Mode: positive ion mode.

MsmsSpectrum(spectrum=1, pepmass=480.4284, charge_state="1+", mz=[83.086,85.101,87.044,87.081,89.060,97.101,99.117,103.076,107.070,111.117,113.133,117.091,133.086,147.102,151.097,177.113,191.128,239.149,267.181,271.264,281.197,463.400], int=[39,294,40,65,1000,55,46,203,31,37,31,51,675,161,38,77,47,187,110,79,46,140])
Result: C26H58NO6+; most likely C26H54O6 as [M+NH4]+. No structure assigned. Confidence 0.94. Observed at 11.7 min.
Peak assignments: m/z 463.400 C26H55O6+ | m/z 281.197 C13H29O6+ | m/z 267.181 C12H27O6+ | m/z 239.149 C10H23O6+ | m/z 191.128 C9H19O4+ | m/z 147.102 C7H15O3+ | m/z 117.091 C6H13O2+ | m/z 103.076 C5H11O2+ | m/z 99.117 C7H15+ | m/z 97.101 C7H13+ | m/z 87.081 C5H11O+ | m/z 85.101 C6H13+
Ranked candidates for C26H54O6 [M+NH4]+: CCCCCCCCCCCCCCOCC(C)OCC(C)OCCOCCOCCO, p=0.21 | 2-[2-[2-[2-(2-hexadecoxyethoxy)ethoxy]ethoxy]ethoxy]ethanol, CCCCCCCCCCCCCCCCOCCOCCOCCOCCOCCO, p=0.04 | other, p=0.75

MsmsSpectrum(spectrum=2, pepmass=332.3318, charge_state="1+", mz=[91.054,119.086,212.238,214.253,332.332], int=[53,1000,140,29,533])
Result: Ion formula C23H42N+; adduct and structure open. Confidence 1.00. Observed at 11.7 min.
Peak assignments: m/z 332.332 precursor | m/z 212.238 C14H30N+ | m/z 119.086 C9H11+ | m/z 91.054 C7H7+

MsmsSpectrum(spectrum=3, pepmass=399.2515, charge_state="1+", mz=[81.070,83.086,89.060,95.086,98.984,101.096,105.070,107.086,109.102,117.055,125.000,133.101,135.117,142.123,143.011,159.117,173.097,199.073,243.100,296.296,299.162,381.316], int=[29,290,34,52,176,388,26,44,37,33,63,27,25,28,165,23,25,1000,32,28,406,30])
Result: Formula C18H39O7P, ion [M+H]+. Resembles Tri(butoxyethyl)phosphate (O(CCCC)CCOP(=O)(OCCOCCCC)OCCOCCCC) but not peak for peak; possibly an isomer. Observed at 11.8 min.
Peak assignments: m/z 299.162 C12H28O6P+ | m/z 243.100 C8H20O6P+ | m/z 199.073 C6H16O5P+ | m/z 143.011 C2H8O5P+ | m/z 125.000 C2H6O4P+ | m/z 101.096 C6H13O+ | m/z 98.984 H4O4P+ | m/z 83.086 C6H11+

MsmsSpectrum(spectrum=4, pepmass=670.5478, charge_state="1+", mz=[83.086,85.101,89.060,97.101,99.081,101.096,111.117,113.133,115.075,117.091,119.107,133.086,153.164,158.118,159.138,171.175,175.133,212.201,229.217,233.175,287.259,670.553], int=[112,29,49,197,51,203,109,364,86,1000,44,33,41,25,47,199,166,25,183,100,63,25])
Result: C35H76NO10+; most likely C35H72O10 as [M+NH4]+. No structure assigned. Confidence 0.94. Observed at 11.8 min.
Peak assignments: m/z 670.553 precursor | m/z 287.259 C17H35O3+ | m/z 233.175 C12H25O4+ | m/z 229.217 C14H29O2+ | m/z 175.133 C9H19O3+ | m/z 171.175 C11H23O+ | m/z 159.138 C9H19O2+ | m/z 153.164 C11H21+ | m/z 119.107 C6H15O2+ | m/z 117.091 C6H13O2+ | m/z 115.075 C6H11O2+ | m/z 113.133 C8H17+ | m/z 111.117 C8H15+ | m/z 101.096 C6H13O+ | m/z 99.081 C6H11O+ | m/z 97.101 C7H13+ | m/z 83.086 C6H11+
Ranked candidates for C35H72O10 [M+NH4]+: CCCCCCCCOCC(C)OCC(C)OCC(C)OCC(C)OCC(C)OCC(C)OCC(C)OCC(C)OCC(C)O (in silico), p=0.14 | other, p=0.86

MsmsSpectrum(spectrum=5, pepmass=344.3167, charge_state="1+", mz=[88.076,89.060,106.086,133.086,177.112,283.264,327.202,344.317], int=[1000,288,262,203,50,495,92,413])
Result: C20H42NO3+; most likely C20H41NO3 as [M+H]+. No structure assigned. Confidence 0.99. Observed at 11.8 min.
Peak assignments: m/z 344.317 precursor | m/z 283.264 C18H35O2+ | m/z 106.086 C4H12NO2+ | m/z 88.076 C4H10NO+
Ranked candidates for C20H41NO3 [M+H]+: N,N-bis(2-hydroxyethyl)hexadecanamide, CCCCCCCCCCCCCCCC(=O)N(CCO)CCO, p=0.22 | 2-(2-hydroxyethylamino)ethyl hexadecanoate, CCCCCCCCCCCCCCCC(=O)OCCNCCO (in silico), p=0.04 | other, p=0.74

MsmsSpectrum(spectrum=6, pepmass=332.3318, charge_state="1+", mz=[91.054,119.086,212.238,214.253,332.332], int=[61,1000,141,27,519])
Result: Ion formula C23H42N+; adduct and structure open. Confidence 1.00. Observed at 11.8 min.
Peak assignments: m/z 332.332 precursor | m/z 212.238 C14H30N+ | m/z 119.086 C9H11+ | m/z 91.054 C7H7+

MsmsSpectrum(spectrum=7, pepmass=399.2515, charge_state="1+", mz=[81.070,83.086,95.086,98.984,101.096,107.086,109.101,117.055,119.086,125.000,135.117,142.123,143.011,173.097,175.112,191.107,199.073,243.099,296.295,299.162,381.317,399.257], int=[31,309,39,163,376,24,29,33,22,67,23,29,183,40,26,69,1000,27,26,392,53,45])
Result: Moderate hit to Tri(butoxyethyl)phosphate, CCCCOCCOP(=O)(OCCOCCCC)OCCOCCCC; C18H39O7P as [M+H]+. The formula is firmer than the structure. Observed at 11.9 min.
Peak assignments: m/z 299.162 C12H28O6P+ | m/z 243.099 C8H20O6P+ | m/z 199.073 C6H16O5P+ | m/z 143.011 C2H8O5P+ | m/z 125.000 C2H6O4P+ | m/z 101.096 C6H13O+ | m/z 98.984 H4O4P+ | m/z 83.086 C6H11+

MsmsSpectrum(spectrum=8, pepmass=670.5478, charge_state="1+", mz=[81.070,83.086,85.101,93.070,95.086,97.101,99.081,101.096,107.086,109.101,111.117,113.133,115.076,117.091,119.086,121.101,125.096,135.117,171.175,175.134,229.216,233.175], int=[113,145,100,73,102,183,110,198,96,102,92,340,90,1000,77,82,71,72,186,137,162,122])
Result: C35H76NO10+; most likely C35H72O10 as [M+NH4]+. No structure assigned. Confidence 0.91. Observed at 11.9 min.
Peak assignments: m/z 233.175 C12H25O4+ | m/z 229.216 C14H29O2+ | m/z 175.134 C9H19O3+ | m/z 171.175 C11H23O+ | m/z 135.117 C10H15+ | m/z 125.096 C8H13O+ | m/z 121.101 C9H13+ | m/z 119.086 C9H11+ | m/z 117.091 C6H13O2+ | m/z 115.076 C6H11O2+ | m/z 113.133 C8H17+ | m/z 111.117 C8H15+ | m/z 109.101 C8H13+ | m/z 107.086 C8H11+ | m/z 101.096 C6H13O+ | m/z 99.081 C6H11O+ | m/z 97.101 C7H13+ | m/z 95.086 C7H11+ | m/z 93.070 C7H9+ | m/z 85.101 C6H13+ | m/z 83.086 C6H11+ | m/z 81.070 C6H9+
Ranked candidates for C35H72O10 [M+NH4]+: CCCCCCCCOCC(C)OCC(C)OCC(C)OCC(C)OCC(C)OCC(C)OCC(C)OCC(C)OCC(C)O (in silico), p=0.14 | other, p=0.86

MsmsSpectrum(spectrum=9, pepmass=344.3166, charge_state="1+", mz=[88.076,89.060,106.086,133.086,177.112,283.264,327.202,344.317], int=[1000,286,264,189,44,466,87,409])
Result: C20H42NO3+; most likely C20H41NO3 as [M+H]+. No structure assigned. Confidence 0.99. Observed at 11.9 min.
Peak assignments: m/z 344.317 precursor | m/z 283.264 C18H35O2+ | m/z 106.086 C4H12NO2+ | m/z 88.076 C4H10NO+
Ranked candidates for C20H41NO3 [M+H]+: N,N-bis(2-hydroxyethyl)hexadecanamide, CCCCCCCCCCCCCCCC(=O)N(CCO)CCO, p=0.22 | 2-(2-hydroxyethylamino)ethyl hexadecanoate, CCCCCCCCCCCCCCCC(=O)OCCNCCO (in silico), p=0.04 | other, p=0.74

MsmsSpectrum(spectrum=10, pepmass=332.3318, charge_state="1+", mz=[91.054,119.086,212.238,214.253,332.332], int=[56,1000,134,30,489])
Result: Ion formula C23H42N+; adduct and structure open. Confidence 1.00. Observed at 11.9 min.
Peak assignments: m/z 332.332 precursor | m/z 212.238 C14H30N+ | m/z 119.086 C9H11+ | m/z 91.054 C7H7+

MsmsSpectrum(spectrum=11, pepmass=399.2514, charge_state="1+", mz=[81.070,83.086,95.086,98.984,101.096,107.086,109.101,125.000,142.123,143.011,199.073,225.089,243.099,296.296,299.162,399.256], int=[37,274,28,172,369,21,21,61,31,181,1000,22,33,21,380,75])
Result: [M+H]+ of C18H39O7P. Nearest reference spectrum Tri(butoxyethyl)phosphate, CCCCOCCOP(=O)(OCCOCCCC)OCCOCCCC; the fit is partial, so an isomer is as likely. Observed at 12.0 min.
Peak assignments: m/z 399.256 precursor | m/z 299.162 C12H28O6P+ | m/z 243.099 C8H20O6P+ | m/z 225.089 C8H18O5P+ | m/z 199.073 C6H16O5P+ | m/z 143.011 C2H8O5P+ | m/z 125.000 C2H6O4P+ | m/z 101.096 C6H13O+ | m/z 98.984 H4O4P+ | m/z 83.086 C6H11+

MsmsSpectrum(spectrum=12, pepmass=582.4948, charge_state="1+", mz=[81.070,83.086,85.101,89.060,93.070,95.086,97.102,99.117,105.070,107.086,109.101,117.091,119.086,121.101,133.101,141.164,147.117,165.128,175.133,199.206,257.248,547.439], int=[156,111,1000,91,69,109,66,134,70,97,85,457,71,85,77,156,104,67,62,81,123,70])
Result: C31H68NO8+; most likely C31H64O8 as [M+NH4]+. No structure assigned. Confidence 0.94. Observed at 12.0 min.
Peak assignments: m/z 257.248 C16H33O2+ | m/z 199.206 C13H27O+ | m/z 175.133 C9H19O3+ | m/z 165.128 C11H17O+ | m/z 147.117 C11H15+ | m/z 141.164 C10H21+ | m/z 121.101 C9H13+ | m/z 119.086 C9H11+ | m/z 117.091 C6H13O2+ | m/z 109.101 C8H13+ | m/z 107.086 C8H11+ | m/z 105.070 C8H9+ | m/z 99.117 C7H15+ | m/z 97.102 C7H13+ | m/z 95.086 C7H11+ | m/z 93.070 C7H9+ | m/z 85.101 C6H13+ | m/z 83.086 C6H11+ | m/z 81.070 C6H9+
Ranked candidates for C31H64O8 [M+NH4]+: CCCCCCCCCCOCC(C)OCC(C)OCC(C)OCC(C)OCC(C)OCC(C)OCC(C)O (in silico), p=0.12 | other, p=0.88

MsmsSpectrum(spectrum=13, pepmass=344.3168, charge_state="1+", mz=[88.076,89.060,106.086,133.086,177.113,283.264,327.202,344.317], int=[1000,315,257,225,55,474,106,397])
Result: C20H42NO3+; most likely C20H41NO3 as [M+H]+. No structure assigned. Class: Fatty Acyls. Confidence 0.99. Observed at 12.0 min.
Peak assignments: m/z 344.317 precursor | m/z 283.264 C18H35O2+ | m/z 106.086 C4H12NO2+ | m/z 88.076 C4H10NO+
Ranked candidates for C20H41NO3 [M+H]+: N,N-bis(2-hydroxyethyl)hexadecanamide, CCCCCCCCCCCCCCCC(=O)N(CCO)CCO, p=0.22 | 2-(2-hydroxyethylamino)ethyl hexadecanoate, CCCCCCCCCCCCCCCC(=O)OCCNCCO (in silico), p=0.04 | other, p=0.74

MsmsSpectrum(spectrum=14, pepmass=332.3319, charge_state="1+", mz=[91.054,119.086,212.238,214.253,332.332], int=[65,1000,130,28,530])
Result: Ion formula C23H42N+; adduct and structure open. Confidence 1.00. Observed at 12.0 min.
Peak assignments: m/z 332.332 precursor | m/z 212.238 C14H30N+ | m/z 119.086 C9H11+ | m/z 91.054 C7H7+

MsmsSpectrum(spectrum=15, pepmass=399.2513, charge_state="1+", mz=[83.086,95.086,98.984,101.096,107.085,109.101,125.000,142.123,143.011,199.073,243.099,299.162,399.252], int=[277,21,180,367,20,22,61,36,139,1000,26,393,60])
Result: Level 2: Tri(butoxyethyl)phosphate | C18H39O7P | [M+H]+ | CCCCOCCOP(=O)(OCCOCCCC)OCCOCCCC. Observed at 12.1 min.
Peak assignments: m/z 399.252 precursor | m/z 299.162 C12H28O6P+ (*OP(=O)(OCCOCCCC)OCCOCCCC) | m/z 243.099 C8H20O6P+ | m/z 199.073 C6H16O5P+ | m/z 143.011 C2H8O5P+ | m/z 125.000 C2H6O4P+ | m/z 101.096 C6H13O+ (*CCOCCCC) | m/z 98.984 H4O4P+ | m/z 83.086 C6H11+

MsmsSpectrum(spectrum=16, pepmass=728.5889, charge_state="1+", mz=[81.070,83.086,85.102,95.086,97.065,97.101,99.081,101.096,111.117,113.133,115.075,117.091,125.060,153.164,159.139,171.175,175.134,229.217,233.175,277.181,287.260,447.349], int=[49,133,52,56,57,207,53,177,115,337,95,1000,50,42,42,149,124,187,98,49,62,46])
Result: C38H82NO11+; most likely C38H78O11 as [M+NH4]+. No structure assigned. Confidence 0.94. Observed at 12.1 min.
Peak assignments: m/z 277.181 C17H25O3+ | m/z 233.175 C12H25O4+ | m/z 229.217 C14H29O2+ | m/z 175.134 C9H19O3+ | m/z 171.175 C11H23O+ | m/z 159.139 C9H19O2+ | m/z 153.164 C11H21+ | m/z 125.060 C7H9O2+ | m/z 117.091 C6H13O2+ | m/z 115.075 C6H11O2+ | m/z 113.133 C8H17+ | m/z 111.117 C8H15+ | m/z 101.096 C6H13O+ | m/z 99.081 C6H11O+ | m/z 97.101 C7H13+ | m/z 97.065 C6H9O+ | m/z 95.086 C7H11+ | m/z 85.102 C6H13+ | m/z 83.086 C6H11+ | m/z 81.070 C6H9+
Ranked candidates for C38H78O11 [M+NH4]+: CCCCCCCCOC(C)COC(C)COC(C)COC(C)COC(C)COC(C)COC(C)COC(C)COC(C)COC(C)CO, p=0.15 | CCCCCCCCOCC(C)OCC(C)OCC(C)OCC(C)OCC(C)OCC(C)OCC(C)OCC(C)OCC(C)OCC(C)O (in silico), p=0.12 | other, p=0.73

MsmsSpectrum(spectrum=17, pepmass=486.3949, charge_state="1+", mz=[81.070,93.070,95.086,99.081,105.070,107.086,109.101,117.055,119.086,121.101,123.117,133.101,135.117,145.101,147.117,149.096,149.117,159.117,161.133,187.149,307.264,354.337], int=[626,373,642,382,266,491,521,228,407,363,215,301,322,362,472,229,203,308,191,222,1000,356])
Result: Ion formula C31H52NO3+; adduct and structure open. Confidence 0.97. Observed at 12.1 min.
Peak assignments: m/z 354.337 C22H44NO2+ | m/z 307.264 C20H35O2+ | m/z 187.149 C14H19+ | m/z 161.133 C12H17+ | m/z 159.117 C12H15+ | m/z 149.117 C7H17O3+ | m/z 149.096 C10H13O+ | m/z 147.117 C11H15+ | m/z 145.101 C11H13+ | m/z 135.117 C10H15+ | m/z 123.117 C9H15+ | m/z 121.101 C9H13+ | m/z 119.086 C9H11+ | m/z 117.055 C5H9O3+ | m/z 109.101 C8H13+ | m/z 107.086 C8H11+ | m/z 105.070 C8H9+ | m/z 99.081 C6H11O+ | m/z 95.086 C7H11+ | m/z 93.070 C7H9+ | m/z 81.070 C6H9+

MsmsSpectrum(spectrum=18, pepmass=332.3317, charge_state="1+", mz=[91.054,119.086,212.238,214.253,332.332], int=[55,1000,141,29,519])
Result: Ion formula C23H42N+; adduct and structure open. Class: Benzene and substituted derivatives. Confidence 1.00. Observed at 12.1 min.
Peak assignments: m/z 332.332 precursor | m/z 212.238 C14H30N+ | m/z 119.086 C9H11+ | m/z 91.054 C7H7+

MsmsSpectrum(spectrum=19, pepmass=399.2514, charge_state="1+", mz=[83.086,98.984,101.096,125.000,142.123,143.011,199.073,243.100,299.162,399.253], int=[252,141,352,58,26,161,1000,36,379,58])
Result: [M+H]+, C18H39O7P, CCCCOCCOP(=O)(OCCOCCCC)OCCOCCCC, Tri(butoxyethyl)phosphate [level 2]. Observed at 12.2 min.
Peak assignments: m/z 399.253 precursor | m/z 299.162 C12H28O6P+ (*OP(=O)(OCCOCCCC)OCCOCCCC) | m/z 243.100 C8H20O6P+ | m/z 199.073 C6H16O5P+ | m/z 143.011 C2H8O5P+ | m/z 125.000 C2H6O4P+ | m/z 101.096 C6H13O+ (*CCOCCCC) | m/z 98.984 H4O4P+ | m/z 83.086 C6H11+

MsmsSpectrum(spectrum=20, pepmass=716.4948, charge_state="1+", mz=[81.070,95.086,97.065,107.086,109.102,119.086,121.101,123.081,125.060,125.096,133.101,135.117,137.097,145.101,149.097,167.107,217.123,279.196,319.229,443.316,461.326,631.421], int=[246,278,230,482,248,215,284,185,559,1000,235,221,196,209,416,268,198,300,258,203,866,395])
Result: Ion formula C38H70NO11+; adduct and structure open. Confidence 0.99. Observed at 12.2 min.
Peak assignments: m/z 631.421 C37H59O8+ | m/z 319.229 C23H29N+• | m/z 279.196 C17H27O3+ | m/z 217.123 C14H17O2+ | m/z 167.107 C10H15O2+ | m/z 149.097 C10H13O+ | m/z 145.101 C11H13+ | m/z 137.097 C9H13O+ | m/z 135.117 C10H15+ | m/z 125.096 C8H13O+ | m/z 125.060 C7H9O2+ | m/z 123.081 C8H11O+ | m/z 121.101 C9H13+ | m/z 119.086 C9H11+ | m/z 109.102 C8H13+ | m/z 107.086 C8H11+ | m/z 97.065 C6H9O+ | m/z 95.086 C7H11+ | m/z 81.070 C6H9+

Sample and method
Source given for the study: environmental samples
Mass spectrometer: Q Exactive
Preparation in this study: Water and aerosol filter extracts cleaned up by PPL solid-phase extraction, analysed by non-targeted LC-MS/MS on a Q Exactive.
Material: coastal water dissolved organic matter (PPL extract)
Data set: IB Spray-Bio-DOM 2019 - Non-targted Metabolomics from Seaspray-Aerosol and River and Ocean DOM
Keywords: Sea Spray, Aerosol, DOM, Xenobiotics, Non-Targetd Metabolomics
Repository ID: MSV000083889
